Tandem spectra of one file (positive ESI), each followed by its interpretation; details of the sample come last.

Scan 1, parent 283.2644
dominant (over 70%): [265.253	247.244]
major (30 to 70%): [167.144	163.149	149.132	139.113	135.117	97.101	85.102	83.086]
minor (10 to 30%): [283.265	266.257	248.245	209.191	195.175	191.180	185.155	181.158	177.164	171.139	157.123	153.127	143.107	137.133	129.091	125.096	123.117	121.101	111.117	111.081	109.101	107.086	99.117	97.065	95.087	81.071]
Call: Fragments: 265.253 C18H33O+, 247.244 C18H31+, 135.117 C10H15+. Composition C18H35O2+; not identified further. Estimated probability 1.00. Elutes at 6.3 min.

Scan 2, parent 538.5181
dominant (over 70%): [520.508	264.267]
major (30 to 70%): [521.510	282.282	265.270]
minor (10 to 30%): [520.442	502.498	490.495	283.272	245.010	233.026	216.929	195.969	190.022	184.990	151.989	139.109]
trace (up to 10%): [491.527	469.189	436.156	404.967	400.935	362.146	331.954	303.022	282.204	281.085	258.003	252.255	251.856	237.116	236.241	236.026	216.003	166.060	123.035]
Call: Fragment formulas: 520.508 C34H66NO2+, 264.267 C18H34N+. Lipid: Cer 18:1;O2/16:0 (C34H67NO3, [M+H]+). Elutes at 9.8 min.

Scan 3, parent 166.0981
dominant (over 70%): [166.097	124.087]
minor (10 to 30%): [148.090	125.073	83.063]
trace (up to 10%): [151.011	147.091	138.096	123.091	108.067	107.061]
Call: Fragments: 124.087 C6H10N3+, 123.091 C7H11N2+, 107.061 C6H7N2+. C8H12N3O+; most likely C8H11N3O as [M+H]+. No structure assigned. Estimated probability 0.97. Elutes at 8.5 min.
Ranked candidates for C8H11N3O [M+H]+: 0.05 N-(2,5-dimethylpyrimidin-4-yl)acetamide, CC(=O)Nc1nc(C)ncc1C (in silico) | 0.04 N-(4,6-dimethylpyrimidin-2-yl)acetamide, CC(=O)Nc1nc(C)cc(C)n1 | 0.03 CC(=O)Nc1cnc(C)nc1C (in silico) | 0.88 something else

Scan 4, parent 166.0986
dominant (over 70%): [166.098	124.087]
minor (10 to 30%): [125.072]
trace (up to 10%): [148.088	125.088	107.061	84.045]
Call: Assigned ions: 148.088 C8H10N3+, 125.072 C6H9N2O+, 124.087 C6H10N3+, 107.061 C6H7N2+. C8H12N3O+; most likely C8H11N3O as [M+H]+. No structure assigned. Likely class: Organonitrogen compounds. Estimated probability 0.98. Elutes at 9.5 min.
Ranked candidates for C8H11N3O [M+H]+: 0.05 N-(4,6-dimethylpyrimidin-2-yl)acetamide, CC(=O)Nc1nc(C)cc(C)n1 | 0.05 N-(2,5-dimethylpyrimidin-4-yl)acetamide, CC(=O)Nc1nc(C)ncc1C (in silico) | 0.90 something else

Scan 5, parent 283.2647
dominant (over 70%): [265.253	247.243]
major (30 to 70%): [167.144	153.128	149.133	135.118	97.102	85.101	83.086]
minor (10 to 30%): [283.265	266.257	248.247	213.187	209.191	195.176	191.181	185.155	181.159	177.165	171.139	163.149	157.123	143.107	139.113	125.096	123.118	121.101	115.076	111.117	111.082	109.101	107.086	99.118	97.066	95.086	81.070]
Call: Assigned ions: 265.253 C18H33O+, 247.243 C18H31+, 97.102 C7H13+, 85.101 C6H13+. Composition C18H35O2+; not identified further. Estimated probability 1.00. Elutes at 6.3 min.

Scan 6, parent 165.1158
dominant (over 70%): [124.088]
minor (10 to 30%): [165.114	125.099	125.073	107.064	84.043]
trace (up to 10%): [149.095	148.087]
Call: Fragment formulas: 148.087 C8H10N3+, 124.088 C6H10N3+. Composition C8H13N4+; not identified further. Estimated probability 0.91. Elutes at 7.6 min.

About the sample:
Organism: Homo sapiens
MS platform: impact
Preparation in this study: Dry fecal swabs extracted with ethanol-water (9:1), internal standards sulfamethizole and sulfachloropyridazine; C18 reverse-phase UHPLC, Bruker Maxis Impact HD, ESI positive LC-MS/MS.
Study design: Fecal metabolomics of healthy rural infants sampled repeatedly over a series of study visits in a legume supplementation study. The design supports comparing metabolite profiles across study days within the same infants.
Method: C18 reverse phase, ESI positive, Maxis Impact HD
Material: feces
Clinical group: healthy
Extract: ethanol-water (9:1)
Time: day 12
Project: Malawi Legume Study
